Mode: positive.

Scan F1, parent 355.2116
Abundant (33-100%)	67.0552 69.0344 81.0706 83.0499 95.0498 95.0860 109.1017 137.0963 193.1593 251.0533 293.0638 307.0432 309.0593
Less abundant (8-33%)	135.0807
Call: Composition C19H31O6+; not identified further. Confidence 1.00. CE 27.5.
Fragment ions: 67.0552: C5H7+; 69.0344: C4H5O+; 81.0706: C6H9+; 83.0499: C5H7O+; 95.0498: C6H7O+; 95.0860: C7H11+; 109.1017: C8H13+; 135.0807: C9H11O+; 137.0963: C9H13O+; 193.1593: C13H21O+ loss of C6H10O5

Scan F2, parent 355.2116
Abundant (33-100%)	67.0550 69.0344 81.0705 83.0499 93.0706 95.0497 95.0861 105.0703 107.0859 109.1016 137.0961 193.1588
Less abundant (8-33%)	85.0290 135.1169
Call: Composition C19H31O6+; not identified further. Confidence 1.00. CE 27.5.
Fragment ions: 67.0550: C5H7+; 69.0344: C4H5O+; 81.0705: C6H9+; 83.0499: C5H7O+; 85.0290: C4H5O2+; 93.0706: C7H9+; 95.0497: C6H7O+; 95.0861: C7H11+; 105.0703: C8H9+; 107.0859: C8H11+; 109.1016: C8H13+; 135.1169: C10H15+; 137.0961: C9H13O+; 193.1588: C13H21O+ loss of C6H10O5

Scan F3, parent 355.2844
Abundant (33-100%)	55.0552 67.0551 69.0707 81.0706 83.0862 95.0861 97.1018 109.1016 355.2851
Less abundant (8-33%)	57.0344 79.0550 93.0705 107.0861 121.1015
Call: C21H39O4+; most likely C21H38O4 as [M+H]+. No structure assigned. Likely class: Fatty Acyls. Confidence 0.95. CE 27.5.
Fragment ions: 55.0552: C4H7+; 57.0344: C3H5O+; 67.0551: C5H7+; 69.0707: C5H9+; 79.0550: C6H7+; 81.0706: C6H9+; 83.0862: C6H11+; 93.0705: C7H9+; 95.0861: C7H11+; 97.1018: C7H13+; 107.0861: C8H11+; 109.1016: C8H13+; 121.1015: C9H13+; 355.2851: precursor

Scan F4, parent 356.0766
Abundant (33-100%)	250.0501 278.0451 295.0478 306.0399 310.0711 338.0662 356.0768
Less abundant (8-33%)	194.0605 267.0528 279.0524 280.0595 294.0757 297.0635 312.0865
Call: C18H14NO7+; most likely C18H13NO7 as [M+H]+. No structure assigned. Confidence 0.94. CE 27.5.
Fragment ions: 194.0605: C13H8NO+ loss of C5H6O6; 250.0501: C15H8NO3+ loss of C3H6O4; 267.0528: C15H9NO4+•; 279.0524: C16H9NO4+•; 295.0478: C16H9NO5+•; 297.0635: C16H11NO5+•; 310.0711: C17H12NO5+ loss of CH2O2; 312.0865: C17H14NO5+ loss of CO2; 338.0662: C18H12NO6+ loss of H2O; 356.0768: precursor

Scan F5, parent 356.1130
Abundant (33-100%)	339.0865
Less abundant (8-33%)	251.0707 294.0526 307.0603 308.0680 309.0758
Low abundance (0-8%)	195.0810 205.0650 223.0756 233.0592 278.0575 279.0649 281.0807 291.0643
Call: Composition C19H18NO6+; not identified further. Likely class: Aporphines. Confidence 1.00. CE 27.5.
Fragment ions: 195.0810: C14H11O+ loss of C5H7NO5; 205.0650: C15H9O+ loss of C4H9NO5; 223.0756: C15H11O2+ loss of C4H7NO4; 251.0707: C16H11O3+ loss of C3H7NO3; 279.0649: C17H11O4+ loss of C2H7NO2; 281.0807: C17H13O4+ loss of C2H5NO2; 307.0603: C18H11O5+ loss of CH7NO; 308.0680: C18H12O5+•; 309.0758: C18H13O5+ loss of CH5NO; 339.0865: C19H15O6+ loss of NH3

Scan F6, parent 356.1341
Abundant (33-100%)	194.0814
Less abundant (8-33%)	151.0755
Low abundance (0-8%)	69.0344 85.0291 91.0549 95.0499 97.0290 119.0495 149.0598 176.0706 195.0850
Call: Composition C16H22NO8+; not identified further. Confidence 1.00. CE 27.5.
Fragment ions: 85.0291: C4H5O2+; 91.0549: C7H7+; 119.0495: C8H7O+; 151.0755: C9H11O2+; 194.0814: C10H12NO3+ loss of C6H10O5

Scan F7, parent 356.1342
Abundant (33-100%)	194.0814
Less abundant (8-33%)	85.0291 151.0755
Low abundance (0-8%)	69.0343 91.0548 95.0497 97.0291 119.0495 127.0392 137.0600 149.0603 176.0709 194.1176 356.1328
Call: Composition C16H22NO8+; not identified further. Confidence 1.00. CE 27.5.
Fragment ions: 69.0343: C4H5O+; 85.0291: C4H5O2+; 91.0548: C7H7+; 119.0495: C8H7O+; 151.0755: C9H11O2+; 194.0814: C10H12NO3+ loss of C6H10O5; 194.1176: C11H16NO2+ loss of C5H6O6; 356.1328: precursor

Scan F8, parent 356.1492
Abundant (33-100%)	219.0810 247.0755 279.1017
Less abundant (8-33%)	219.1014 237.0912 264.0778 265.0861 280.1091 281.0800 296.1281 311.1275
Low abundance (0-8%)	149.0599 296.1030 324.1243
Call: C20H22NO5+; most likely C20H21NO5 as [M+H]+. No structure assigned. Confidence 0.94. CE 27.5.
Fragment ions: 149.0599: C9H9O2+; 219.0810: C16H11O+ loss of C4H11NO4; 219.1014: C13H15O3+ loss of C7H7NO2; 237.0912: C16H13O2+ loss of C4H9NO3; 247.0755: C17H11O2+ loss of C3H11NO3; 264.0778: C17H12O3+•; 265.0861: C17H13O3+ loss of C3H9NO2; 279.1017: C18H15O3+ loss of C2H7NO2; 280.1091: C18H16O3+•; 296.1281: C18H18NO3+ loss of C2H4O2; 324.1243: C19H18NO4+ loss of CH4O

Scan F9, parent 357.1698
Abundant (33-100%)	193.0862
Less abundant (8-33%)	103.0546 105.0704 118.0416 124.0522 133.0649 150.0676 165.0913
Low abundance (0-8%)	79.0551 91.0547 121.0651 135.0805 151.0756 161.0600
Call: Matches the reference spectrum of 4-[2-(2,6-dimethoxy-4-prop-2-enylphenoxy)-1-hydroxypropyl]-2-methoxyphenol. Formula C21H26O6, ion [M+H-H2O]+, structure C=CCc1cc(OC)c(OC(C)C(O)c2ccc(O)c(OC)c2)c(OC)c1. Belongs to Lignans, neolignans and related compounds. CE 27.5.
Fragment ions: 79.0551: C6H7+; 91.0547: C7H7+ benzyl/tropylium; 103.0546: C8H7+; 105.0704: C8H9+; 118.0416: C8H6O+•; 121.0651: C8H9O+; 133.0649: C9H9O+; 135.0805: C9H11O+; 150.0676: C9H10O2+•; 151.0756: C9H11O2+; 161.0600: C10H9O2+ loss of C11H16O3; 165.0913: C10H13O2+ loss of C11H12O3; 193.0862: C11H13O3+ from *Oc1c(OC)cc(CC=C)cc1OC

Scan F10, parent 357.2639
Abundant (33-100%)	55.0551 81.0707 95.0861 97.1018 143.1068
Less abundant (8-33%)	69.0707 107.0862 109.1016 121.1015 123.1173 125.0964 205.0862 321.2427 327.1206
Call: Composition C20H37O5+; not identified further. Confidence 0.99. CE 27.5.
Fragment ions: 55.0551: C4H7+; 69.0707: C5H9+; 81.0707: C6H9+; 95.0861: C7H11+; 97.1018: C7H13+; 107.0862: C8H11+; 109.1016: C8H13+; 121.1015: C9H13+; 123.1173: C9H15+; 125.0964: C8H13O+; 143.1068: C8H15O2+; 321.2427: C20H33O3+ loss of 2 H2O

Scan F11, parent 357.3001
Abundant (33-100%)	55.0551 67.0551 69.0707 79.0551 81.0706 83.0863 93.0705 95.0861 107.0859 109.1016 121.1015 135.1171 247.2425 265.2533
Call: [M+H]+ of MG 18:1, C21H40O4. Confidence 0.95. CE 27.5.
Fragment ions: 55.0551: C4H7+; 67.0551: C5H7+; 69.0707: C5H9+; 79.0551: C6H7+; 81.0706: C6H9+; 83.0863: C6H11+; 93.0705: C7H9+; 95.0861: C7H11+; 107.0859: C8H11+; 109.1016: C8H13+; 121.1015: C9H13+; 135.1171: C10H15+; 247.2425: C18H31+ loss of C3H10O4; 265.2533: C18H33O+ loss of C3H8O3

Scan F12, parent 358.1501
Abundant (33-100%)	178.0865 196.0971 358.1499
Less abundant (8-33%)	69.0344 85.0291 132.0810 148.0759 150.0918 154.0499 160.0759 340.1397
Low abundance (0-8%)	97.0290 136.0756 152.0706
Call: Composition C16H24NO8+; not identified further. Confidence 0.96. CE 27.5.
Fragment ions: 69.0344: C4H5O+; 85.0291: C4H5O2+; 97.0290: C5H5O2+; 132.0810: C9H10N+; 136.0756: C8H10NO+; 148.0759: C9H10NO+; 150.0918: C9H12NO+; 152.0706: C8H10NO2+; 154.0499: C7H8NO3+; 160.0759: C10H10NO+ loss of C6H14O7; 178.0865: C10H12NO2+ loss of C6H12O6; 196.0971: C10H14NO3+ loss of C6H10O5; 340.1397: C16H22NO7+ loss of H2O; 358.1499: precursor

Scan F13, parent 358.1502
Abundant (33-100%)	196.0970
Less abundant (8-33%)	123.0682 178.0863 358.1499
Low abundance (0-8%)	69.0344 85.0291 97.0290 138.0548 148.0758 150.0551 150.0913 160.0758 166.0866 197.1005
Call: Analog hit: 1-(4-hydroxyphenyl)-3-[(2R,3R,4S,5S,6R)-3,4,5-trihydroxy-6-(hydroxymethyl)oxan-2-yl]oxypropan-1-one | O=C(CCOC1OC(CO)C(O)C(O)C1O)c1ccc(O)cc1 | [M+H]+ | delta +29.0265 | +CH3N. So [M+H]+ of C16H23NO8. The scaffold is a hypothesis. CE 27.5.
Fragment ions: 69.0344: C4H5O+; 85.0291: C4H5O2+; 148.0758: C9H10NO+; 150.0551: C8H8NO2+; 150.0913: C9H12NO+; 178.0863: C10H12NO2+ loss of C6H12O6; 196.0970: C10H14NO3+ loss of C6H10O5; 358.1499: precursor

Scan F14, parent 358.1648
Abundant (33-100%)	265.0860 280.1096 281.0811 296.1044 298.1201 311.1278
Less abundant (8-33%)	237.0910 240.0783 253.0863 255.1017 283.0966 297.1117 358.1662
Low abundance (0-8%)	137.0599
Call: Composition C20H24NO5+; not identified further. Confidence 1.00. CE 27.5.
Fragment ions: 137.0599: C8H9O2+; 237.0910: C16H13O2+ loss of C4H11NO3; 240.0783: C15H12O3+•; 253.0863: C16H13O3+ loss of C4H11NO2; 255.1017: C16H15O3+ loss of C4H9NO2; 265.0860: C17H13O3+ loss of C3H11NO2; 280.1096: C18H16O3+•; 281.0811: C17H13O4+ loss of C3H11NO; 283.0966: C17H15O4+ loss of C3H9NO; 296.1044: C18H16O4+•; 298.1201: C18H18O4+•; 311.1278: C19H19O4+ loss of CH5NO; 358.1662: precursor

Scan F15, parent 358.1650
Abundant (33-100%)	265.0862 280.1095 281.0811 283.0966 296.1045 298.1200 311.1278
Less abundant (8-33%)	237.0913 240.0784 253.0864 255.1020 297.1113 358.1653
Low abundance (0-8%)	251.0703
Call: Composition C20H24NO5+; not identified further. Confidence 1.00. CE 27.5.
Fragment ions: 237.0913: C16H13O2+ loss of C4H11NO3; 253.0864: C16H13O3+ loss of C4H11NO2; 255.1020: C16H15O3+ loss of C4H9NO2; 265.0862: C17H13O3+ loss of C3H11NO2; 280.1095: C18H16O3+•; 281.0811: C17H13O4+ loss of C3H11NO; 283.0966: C17H15O4+ loss of C3H9NO; 296.1045: C18H16O4+•; 298.1200: C18H18O4+•; 311.1278: C19H19O4+ loss of CH5NO; 358.1653: precursor

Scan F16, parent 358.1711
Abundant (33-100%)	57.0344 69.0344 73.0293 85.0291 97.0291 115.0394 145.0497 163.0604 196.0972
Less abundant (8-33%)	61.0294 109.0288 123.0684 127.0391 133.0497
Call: Composition C13H28NO10+; not identified further. Confidence 1.00. CE 27.5.
Fragment ions: 57.0344: C3H5O+; 61.0294: C2H5O2+; 69.0344: C4H5O+; 73.0293: C3H5O2+; 85.0291: C4H5O2+; 97.0291: C5H5O2+; 109.0288: C6H5O2+; 115.0394: C5H7O3+; 127.0391: C6H7O3+; 133.0497: C5H9O4+; 145.0497: C6H9O4+; 163.0604: C6H11O5+ loss of C7H17NO5; 196.0972: C10H14NO3+ loss of C3H14O7

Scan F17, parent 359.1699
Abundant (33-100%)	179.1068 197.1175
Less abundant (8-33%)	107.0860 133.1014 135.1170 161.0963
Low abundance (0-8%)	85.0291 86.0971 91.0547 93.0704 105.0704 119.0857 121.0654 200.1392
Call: C17H27O8+; most likely C17H26O8 as [M+H]+. No structure assigned. Confidence 0.99. CE 27.5.
Candidates for C17H26O8 [M+H]+, with the chance of each: 38% CC1(C)CC(OC2OC(CO)C(O)C(O)C2O)CC2(C)OC(=O)C=C12; 62% other
Fragment ions: 85.0291: C4H5O2+; 91.0547: C7H7+; 93.0704: C7H9+; 105.0704: C8H9+; 107.0860: C8H11+; 133.1014: C10H13+; 135.1170: C10H15+; 161.0963: C11H13O+ loss of C6H14O7; 179.1068: C11H15O2+ loss of C6H12O6; 197.1175: C11H17O3+ loss of C6H10O5

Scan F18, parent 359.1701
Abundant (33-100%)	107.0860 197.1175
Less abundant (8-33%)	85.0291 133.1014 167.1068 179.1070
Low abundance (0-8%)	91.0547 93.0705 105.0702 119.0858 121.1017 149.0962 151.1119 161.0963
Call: C17H27O8+; most likely C17H26O8 as [M+H]+. No structure assigned. Confidence 0.99. CE 27.5.
Fragment ions: 85.0291: C4H5O2+; 91.0547: C7H7+; 93.0705: C7H9+; 105.0702: C8H9+; 107.0860: C8H11+; 119.0858: C9H11+; 121.1017: C9H13+; 133.1014: C10H13+; 151.1119: C10H15O+; 161.0963: C11H13O+ loss of C6H14O7; 167.1068: C10H15O2+ loss of C7H12O6; 179.1070: C11H15O2+ loss of C6H12O6; 197.1175: C11H17O3+ loss of C6H10O5

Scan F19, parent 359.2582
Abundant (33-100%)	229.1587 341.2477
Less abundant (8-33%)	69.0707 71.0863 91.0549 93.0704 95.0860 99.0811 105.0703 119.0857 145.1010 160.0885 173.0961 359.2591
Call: Composition C23H35O3+; not identified further. Confidence 1.00. CE 27.5.
Candidates for C23H38O5 [M+H-2H2O]+, with the chance of each: 14% Gemeprost, CCCCC(C)(C)C(O)C=CC1C(O)CC(=O)C1CCCCC=CC(=O)OC; 86% other
Fragment ions: 69.0707: C5H9+; 71.0863: C5H11+; 91.0549: C7H7+; 93.0704: C7H9+; 95.0860: C7H11+; 99.0811: C6H11O+; 105.0703: C8H9+; 119.0857: C9H11+; 145.1010: C11H13+; 160.0885: C11H12O+•; 173.0961: C12H13O+ loss of C11H22O2; 229.1587: C16H21O+ loss of C7H14O2; 341.2477: C23H33O2+ loss of H2O; 359.2591: precursor

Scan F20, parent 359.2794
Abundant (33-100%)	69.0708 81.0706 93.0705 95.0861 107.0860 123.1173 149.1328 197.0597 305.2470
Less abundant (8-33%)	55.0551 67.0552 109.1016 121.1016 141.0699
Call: Composition C20H39O5+; not identified further. Confidence 1.00. CE 27.5.
Fragment ions: 55.0551: C4H7+; 67.0552: C5H7+; 69.0708: C5H9+; 81.0706: C6H9+; 93.0705: C7H9+; 95.0861: C7H11+; 107.0860: C8H11+; 109.1016: C8H13+; 121.1016: C9H13+; 123.1173: C9H15+; 141.0699: C11H9+; 149.1328: C11H17+

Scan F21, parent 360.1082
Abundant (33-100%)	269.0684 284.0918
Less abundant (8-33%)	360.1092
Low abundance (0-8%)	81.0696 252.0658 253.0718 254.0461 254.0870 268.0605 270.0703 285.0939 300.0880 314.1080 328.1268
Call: C18H18NO7+; most likely C18H17NO7 as [M+H]+. No structure assigned. Confidence 0.93. CE 27.5.
Fragment ions: 268.0605: C15H10NO4+ loss of C3H8O3; 269.0684: C15H11NO4+•; 284.0918: C16H14NO4+ loss of C2H4O3; 360.1092: precursor

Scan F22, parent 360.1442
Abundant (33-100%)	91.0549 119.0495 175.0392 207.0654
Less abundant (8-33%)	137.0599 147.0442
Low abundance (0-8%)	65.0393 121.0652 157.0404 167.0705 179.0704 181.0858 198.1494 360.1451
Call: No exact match. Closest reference: N-trans-Sinapoyltyramine, COc1cc(C=CC(=O)NCCc2ccc(O)cc2)cc(OC)c1O ([M+H]+ 344.1492), shifted by +15.9949 (+O). Likely C19H21NO6, observed as [M+H]+. Most simply an extra oxygen (hydroxylated or oxidized form), position undetermined. Treat the relationship as a lead only. CE 27.5.
Fragment ions: 65.0393: C5H5+; 91.0549: C7H7+; 119.0495: C8H7O+; 121.0652: C8H9O+; 137.0599: C8H9O2+; 147.0442: C9H7O2+; 175.0392: C10H7O3+ loss of C9H15NO3; 179.0704: C10H11O3+ loss of C9H11NO3; 207.0654: C11H11O4+ loss of C8H11NO2; 360.1451: precursor

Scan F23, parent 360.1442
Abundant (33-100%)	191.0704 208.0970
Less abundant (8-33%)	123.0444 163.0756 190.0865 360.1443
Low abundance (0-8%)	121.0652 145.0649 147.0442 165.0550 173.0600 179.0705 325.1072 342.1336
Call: C19H22NO6+; most likely C19H21NO6 as [M+H]+. No structure assigned. Likely class: Flavonoids. Confidence 0.95. CE 27.5.
Candidates for C19H21NO6 [M+H]+, with the chance of each: 12% Oc1ccc(C2Oc3cc(O)c(C4CCCN4)c(O)c3CC2O)cc1O (in silico); 3% Oc1ccc(C2Oc3c(c(O)cc(O)c3C3CCCN3)CC2O)cc1O (in silico); 85% other
Fragment ions: 123.0444: C7H7O2+; 147.0442: C9H7O2+; 163.0756: C10H11O2+ loss of C9H11NO4; 165.0550: C9H9O3+ loss of C10H13NO3; 173.0600: C11H9O2+ loss of C8H13NO4; 179.0705: C10H11O3+ loss of C9H11NO3; 190.0865: C11H12NO2+ loss of C8H10O4; 191.0704: C11H11O3+ loss of C8H11NO3; 208.0970: C11H14NO3+ loss of C8H8O3; 325.1072: C19H17O5+ loss of H2O + NH3; 342.1336: C19H20NO5+ loss of H2O; 360.1443: precursor

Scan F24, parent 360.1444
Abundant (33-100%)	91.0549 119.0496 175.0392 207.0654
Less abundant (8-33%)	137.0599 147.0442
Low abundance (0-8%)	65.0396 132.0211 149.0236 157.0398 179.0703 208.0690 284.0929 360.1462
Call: Composition C19H22NO6+; not identified further. Confidence 1.00. CE 27.5.
Fragment ions: 91.0549: C7H7+; 119.0496: C8H7O+; 137.0599: C8H9O2+; 147.0442: C9H7O2+; 175.0392: C10H7O3+ loss of C9H15NO3; 207.0654: C11H11O4+ loss of C8H11NO2; 360.1462: precursor

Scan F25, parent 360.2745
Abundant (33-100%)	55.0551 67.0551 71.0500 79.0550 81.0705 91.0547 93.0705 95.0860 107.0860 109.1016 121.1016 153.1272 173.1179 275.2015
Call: C19H38NO5+; most likely C19H34O5 as [M+NH4]+. No structure assigned. Likely class: Fatty Acyls. Confidence 0.94. CE 27.5.
Fragment ions: 55.0551: C4H7+; 67.0551: C5H7+; 71.0500: C4H7O+; 79.0550: C6H7+; 81.0705: C6H9+; 91.0547: C7H7+; 93.0705: C7H9+; 95.0860: C7H11+; 107.0860: C8H11+; 109.1016: C8H13+; 121.1016: C9H13+; 153.1272: C10H17O+; 173.1179: C9H17O3+ loss of C10H21NO2; 275.2015: C18H27O2+ loss of CH11NO3

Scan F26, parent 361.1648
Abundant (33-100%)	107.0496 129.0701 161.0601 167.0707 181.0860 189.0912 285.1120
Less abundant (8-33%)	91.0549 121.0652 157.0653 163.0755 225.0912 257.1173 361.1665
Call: Composition C20H25O6+; not identified further. Confidence 1.00. CE 27.5.
Fragment ions: 91.0549: C7H7+; 107.0496: C7H7O+; 121.0652: C8H9O+; 129.0701: C10H9+; 157.0653: C11H9O+; 161.0601: C10H9O2+; 163.0755: C10H11O2+ loss of C10H14O4; 167.0707: C9H11O3+ loss of C11H14O3; 181.0860: C10H13O3+ loss of C10H12O3; 189.0912: C12H13O2+ loss of C8H12O4; 225.0912: C15H13O2+ loss of C5H12O4; 257.1173: C16H17O3+ loss of C4H8O3; 285.1120: C17H17O4+ loss of C3H8O2; 361.1665: precursor

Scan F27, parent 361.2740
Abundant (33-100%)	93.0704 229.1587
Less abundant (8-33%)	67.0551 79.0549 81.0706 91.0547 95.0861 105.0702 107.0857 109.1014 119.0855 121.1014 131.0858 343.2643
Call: Composition C23H37O3+; not identified further. Confidence 0.99. CE 27.5.
Fragment ions: 67.0551: C5H7+; 79.0549: C6H7+; 81.0706: C6H9+; 91.0547: C7H7+; 93.0704: C7H9+; 95.0861: C7H11+; 105.0702: C8H9+; 107.0857: C8H11+; 109.1014: C8H13+; 119.0855: C9H11+; 121.1014: C9H13+; 131.0858: C10H11+; 229.1587: C16H21O+ loss of C7H16O2; 343.2643: C23H35O2+ loss of H2O

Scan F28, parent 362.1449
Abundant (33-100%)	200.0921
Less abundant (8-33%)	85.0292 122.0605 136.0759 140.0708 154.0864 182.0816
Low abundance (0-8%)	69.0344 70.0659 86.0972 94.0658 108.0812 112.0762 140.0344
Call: Composition C15H24NO9+; not identified further. Confidence 0.99. CE 27.5.
Fragment ions: 69.0344: C4H5O+; 70.0659: C4H8N+; 85.0292: C4H5O2+; 86.0972: C5H12N+; 94.0658: C6H8N+; 108.0812: C7H10N+; 112.0762: C6H10NO+; 122.0605: C7H8NO+; 136.0759: C8H10NO+; 140.0344: C6H6NO3+; 140.0708: C7H10NO2+; 154.0864: C8H12NO2+; 182.0816: C9H12NO3+ loss of C6H12O6; 200.0921: C9H14NO4+ loss of C6H10O5

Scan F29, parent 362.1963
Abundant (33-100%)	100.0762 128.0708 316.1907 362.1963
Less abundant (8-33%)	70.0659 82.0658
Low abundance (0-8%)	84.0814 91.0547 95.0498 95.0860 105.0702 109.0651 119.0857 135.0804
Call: C20H28NO5+; most likely C20H27NO5 as [M+H]+. No structure assigned. Likely class: Prenol lipids. Confidence 0.98. CE 27.5.
Fragment ions: 70.0659: C4H8N+; 82.0658: C5H8N+; 100.0762: C5H10NO+; 128.0708: C6H10NO2+; 316.1907: C19H26NO3+ loss of CH2O2; 362.1963: precursor

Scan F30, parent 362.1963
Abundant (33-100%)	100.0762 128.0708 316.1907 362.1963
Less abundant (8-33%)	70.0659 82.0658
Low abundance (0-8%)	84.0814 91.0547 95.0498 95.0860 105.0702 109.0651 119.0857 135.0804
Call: C20H28NO5+; most likely C20H27NO5 as [M+H]+. No structure assigned. Likely class: Prenol lipids. Confidence 0.98. CE 27.5.
Fragment ions: 70.0659: C4H8N+; 82.0658: C5H8N+; 100.0762: C5H10NO+; 128.0708: C6H10NO2+; 316.1907: C19H26NO3+ loss of CH2O2; 362.1963: precursor

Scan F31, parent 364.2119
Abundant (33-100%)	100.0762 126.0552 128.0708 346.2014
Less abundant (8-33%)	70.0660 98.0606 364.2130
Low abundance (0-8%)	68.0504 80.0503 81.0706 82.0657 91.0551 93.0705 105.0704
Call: C20H30NO5+; most likely C20H29NO5 as [M+H]+. No structure assigned. Confidence 0.95. CE 27.5.
Candidates for C20H29NO5 [M+H]+, with the chance of each: 14% C=C1CCC(O)C2(C)CCC3C(CN4CCCC4C(=O)O)C(=O)OC3C12; 5% CC1=C2C3OC(=O)C(CN4CCCC4C(=O)O)C3(O)CCC2(C)CCC1; 5% CC1=CC(O)C2C(CC(C)=CCC1)OC(=O)C2CN1CCCC1C(=O)O (in silico); 76% other
Fragment ions: 68.0504: C4H6N+; 70.0660: C4H8N+; 80.0503: C5H6N+; 81.0706: C6H9+; 82.0657: C5H8N+; 93.0705: C7H9+; 98.0606: C5H8NO+; 100.0762: C5H10NO+; 105.0704: C8H9+; 126.0552: C6H8NO2+; 128.0708: C6H10NO2+; 346.2014: C20H28NO4+ loss of H2O; 364.2130: precursor

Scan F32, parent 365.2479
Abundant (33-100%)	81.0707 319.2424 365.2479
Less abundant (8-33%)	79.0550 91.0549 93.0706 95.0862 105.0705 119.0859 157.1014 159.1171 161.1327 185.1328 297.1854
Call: Composition C25H33O2+; not identified further. Confidence 0.98. CE 27.5.
Fragment ions: 79.0550: C6H7+; 81.0707: C6H9+; 91.0549: C7H7+; 93.0706: C7H9+; 95.0862: C7H11+; 105.0705: C8H9+; 119.0859: C9H11+; 157.1014: C12H13+; 159.1171: C12H15+; 161.1327: C12H17+; 185.1328: C14H17+ loss of C11H16O2; 297.1854: C20H25O2+ loss of C5H8; 319.2424: C24H31+ loss of CH2O2; 365.2479: precursor

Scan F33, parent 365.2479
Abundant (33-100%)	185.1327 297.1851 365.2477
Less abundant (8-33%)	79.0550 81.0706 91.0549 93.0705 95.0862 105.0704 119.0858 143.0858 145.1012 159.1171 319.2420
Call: Composition C25H33O2+; not identified further. Confidence 0.98. CE 27.5.
Fragment ions: 79.0550: C6H7+; 81.0706: C6H9+; 91.0549: C7H7+; 93.0705: C7H9+; 95.0862: C7H11+; 105.0704: C8H9+; 119.0858: C9H11+; 143.0858: C11H11+; 145.1012: C11H13+; 159.1171: C12H15+; 185.1327: C14H17+ loss of C11H16O2; 297.1851: C20H25O2+ loss of C5H8; 319.2420: C24H31+ loss of CH2O2; 365.2477: precursor

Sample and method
Source given for the study: Laurus nobilis
MS platform: Q Exactive
Title: Reference metabolome of Laurus nobilis, several tissues, redundant spectra removed
